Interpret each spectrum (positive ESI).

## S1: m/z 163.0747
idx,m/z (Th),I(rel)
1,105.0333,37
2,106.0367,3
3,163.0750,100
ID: Composition C10H11O2+; not identified further. Retention 357 s.
Structure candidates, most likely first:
- Allyl benzoate, C=CCOC(=O)c1ccccc1 as [M+H]+: 0.38
- Benzoylacetone, CC(=O)CC(=O)c1ccccc1 as [M+H]+: 0.11
- 3-hydroxypropyl benzoate, O=C(OCCCO)c1ccccc1 as [M+H-H2O]+: 0.06
- something else: 0.45
Peak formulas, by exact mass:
- 105.0333 C7H5O+ (C3H6O lost)
- 163.0750 C10H11O2+ precursor

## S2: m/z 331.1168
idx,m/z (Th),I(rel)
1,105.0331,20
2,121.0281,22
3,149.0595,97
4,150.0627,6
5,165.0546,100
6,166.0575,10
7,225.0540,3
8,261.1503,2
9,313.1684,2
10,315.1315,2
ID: Ion C18H19O6+, likely [M+H]+ of C18H18O6; structure open. Likely class: Benzene and substituted derivatives. Retention 335 s.
Structure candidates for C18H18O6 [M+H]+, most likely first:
- O=C(OCCOCCOC(=O)c1ccc(O)cc1)c1ccccc1 (in silico): 0.15
- O=C(OCCOCCOC(=O)c1ccccc1O)c1ccccc1 (in silico): 0.03
- something else: 0.82
Peak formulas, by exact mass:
- 105.0331 C7H5O+
- 121.0281 C7H5O2+
- 149.0595 C9H9O2+
- 165.0546 C9H9O3+

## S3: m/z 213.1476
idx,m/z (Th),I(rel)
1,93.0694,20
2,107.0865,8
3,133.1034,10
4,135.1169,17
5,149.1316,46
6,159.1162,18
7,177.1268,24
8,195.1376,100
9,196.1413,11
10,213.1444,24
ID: Ion C12H21O3+, likely [M+H]+ of C12H20O3; structure open. Retention 249 s.
Structure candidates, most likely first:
- Dodecanedioic acid, O=C(O)CCCCCCCCCCC(=O)O as [M+H-H2O]+: 0.17
- oxacyclotridecane-2,9-dione, O=C1CCCCCCC(=O)OCCCC1 as [M+H]+: 0.05
- something else: 0.78
Peak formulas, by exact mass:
- 93.0694 C7H9+
- 107.0865 C8H11+
- 135.1169 C10H15+ (C2H6O3 lost)
- 149.1316 C11H17+ (CH2O2 + H2O lost)
- 159.1162 C12H15+ (3 H2O lost)
- 177.1268 C12H17O+ (2 H2O lost)
- 195.1376 C12H19O2+ (H2O lost)

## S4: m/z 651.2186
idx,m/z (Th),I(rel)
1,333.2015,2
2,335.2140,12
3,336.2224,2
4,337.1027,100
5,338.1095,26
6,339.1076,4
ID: Composition C36H36NaO10+; not identified further. Retention 284 s.

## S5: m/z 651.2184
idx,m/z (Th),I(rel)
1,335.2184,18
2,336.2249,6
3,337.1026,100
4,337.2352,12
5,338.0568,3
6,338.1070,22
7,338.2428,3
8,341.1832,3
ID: Composition C36H36NaO10+; not identified further. Retention 316 s.

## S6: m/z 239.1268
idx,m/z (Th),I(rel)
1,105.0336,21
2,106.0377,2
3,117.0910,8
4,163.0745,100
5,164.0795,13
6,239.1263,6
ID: Ion C13H19O4+, likely [M+H]+ of C13H18O4; structure open. Likely class: Benzene and substituted derivatives. Retention 244 s.
Structure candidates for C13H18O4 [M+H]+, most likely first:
- 1-(2-hydroxypropoxy)propan-2-yl benzoate, CC(O)COCC(C)OC(=O)c1ccccc1: 0.30
- 3-(3-hydroxypropoxy)propyl benzoate, O=C(OCCCOCCCO)c1ccccc1: 0.12
- 2-(2-hydroxypropoxy)propyl benzoate, CC(O)COC(C)COC(=O)c1ccccc1: 0.06
- 1-(1-hydroxypropan-2-yloxy)propan-2-yl benzoate, CC(CO)OCC(C)OC(=O)c1ccccc1: 0.06
- 2-(1-hydroxypropan-2-yloxy)propyl benzoate, CC(CO)OC(C)COC(=O)c1ccccc1: 0.03
- something else: 0.43
Peak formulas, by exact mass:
- 105.0336 C7H5O+
- 117.0910 C6H13O2+
- 163.0745 C10H11O2+ (C3H8O2 lost)
- 239.1263 C13H19O4+ precursor

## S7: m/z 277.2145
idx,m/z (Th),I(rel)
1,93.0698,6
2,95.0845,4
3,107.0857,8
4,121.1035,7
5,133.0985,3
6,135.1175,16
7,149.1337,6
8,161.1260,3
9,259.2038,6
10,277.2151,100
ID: Composition C18H29O2+; not identified further. Retention 271 s.
Peak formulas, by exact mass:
- 93.0698 C7H9+
- 95.0845 C7H11+
- 107.0857 C8H11+
- 135.1175 C10H15+
- 149.1337 C11H17+
- 259.2038 C18H27O+ (H2O lost)
- 277.2151 C18H29O2+ precursor

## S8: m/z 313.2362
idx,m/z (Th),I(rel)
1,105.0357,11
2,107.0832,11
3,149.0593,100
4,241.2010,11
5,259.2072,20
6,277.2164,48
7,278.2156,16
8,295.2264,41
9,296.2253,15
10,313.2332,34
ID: Composition C18H33O4+; not identified further. Retention 287 s.
Peak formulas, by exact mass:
- 149.0593 C9H9O2+
- 259.2072 C18H27O+ (3 H2O lost)
- 277.2164 C18H29O2+ (2 H2O lost)
- 295.2264 C18H31O3+ (H2O lost)

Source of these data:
Organism or sample type: Homo sapiens
Mass spectrometer: maXis
Preparation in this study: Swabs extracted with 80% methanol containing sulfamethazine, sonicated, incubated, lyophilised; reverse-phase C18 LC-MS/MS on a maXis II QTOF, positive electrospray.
This injection: extract: 80% methanol; clinical group: deceased; material: skin swab; method: reverse phase C18, positive ESI, maXis II; treatment: decomposition of donor body outdoors
Project: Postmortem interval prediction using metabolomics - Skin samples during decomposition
